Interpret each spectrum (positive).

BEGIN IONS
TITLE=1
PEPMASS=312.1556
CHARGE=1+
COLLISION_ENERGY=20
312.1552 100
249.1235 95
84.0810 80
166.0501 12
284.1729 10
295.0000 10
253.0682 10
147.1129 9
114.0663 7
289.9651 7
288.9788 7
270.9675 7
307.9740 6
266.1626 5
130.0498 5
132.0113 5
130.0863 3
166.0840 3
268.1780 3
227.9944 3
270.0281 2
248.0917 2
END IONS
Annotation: Ion C14H22N3O5+, likely [M+H]+ of C14H21N3O5; structure open. Class: Carboxylic acids and derivatives.
Ranked candidates for C14H21N3O5 [M+H]+: NC(CCCCNC(=O)CCCN1C(=O)C=CC1=O)C(=O)O 0.23 | other 0.77
Peak formulas, by exact mass: m/z 84.0810 C5H10N+ | m/z 114.0663 C4H8N3O+ | m/z 130.0498 C5H8NO3+ | m/z 147.1129 C6H15N2O2+ | m/z 166.0501 C8H8NO3+ | m/z 249.1235 C13H17N2O3+ | m/z 312.1552 precursor

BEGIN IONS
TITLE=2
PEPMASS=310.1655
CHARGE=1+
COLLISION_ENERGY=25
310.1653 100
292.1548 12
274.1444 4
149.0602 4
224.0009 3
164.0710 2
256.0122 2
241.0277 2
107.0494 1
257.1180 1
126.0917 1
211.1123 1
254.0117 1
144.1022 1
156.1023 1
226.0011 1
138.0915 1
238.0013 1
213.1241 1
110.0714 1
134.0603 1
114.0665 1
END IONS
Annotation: Tentative composition C16H24NO5+.
Peak formulas, by exact mass: m/z 107.0494 C7H7O+ | m/z 126.0917 C7H12NO+ | m/z 134.0603 C8H8NO+ | m/z 138.0915 C8H12NO+ | m/z 144.1022 C7H14NO2+ | m/z 149.0602 C9H9O2+ | m/z 156.1023 C8H14NO2+ | m/z 164.0710 C9H10NO2+ | m/z 211.1123 C15H15O+ | m/z 257.1180 C16H17O3+ | m/z 274.1444 C16H20NO3+ | m/z 292.1548 C16H22NO4+ | m/z 310.1653 precursor

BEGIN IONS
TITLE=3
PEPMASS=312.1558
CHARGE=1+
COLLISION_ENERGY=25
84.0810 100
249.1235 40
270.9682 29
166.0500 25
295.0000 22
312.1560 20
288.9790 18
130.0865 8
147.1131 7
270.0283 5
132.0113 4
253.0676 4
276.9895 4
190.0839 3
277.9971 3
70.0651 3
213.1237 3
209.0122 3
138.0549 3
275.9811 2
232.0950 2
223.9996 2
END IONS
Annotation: Ion C14H22N3O5+, likely [M+H]+ of C14H21N3O5; structure open. Class: Carboxylic acids and derivatives.
Ranked candidates for C14H21N3O5 [M+H]+: NC(CCCCNC(=O)CCCN1C(=O)C=CC1=O)C(=O)O 0.23 | other 0.77
Peak formulas, by exact mass: m/z 84.0810 C5H10N+ | m/z 130.0865 C6H12NO2+ | m/z 147.1131 C6H15N2O2+ | m/z 166.0500 C8H8NO3+ | m/z 249.1235 C13H17N2O3+ | m/z 312.1560 precursor

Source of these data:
Source given for the study: Homo sapiens
Title: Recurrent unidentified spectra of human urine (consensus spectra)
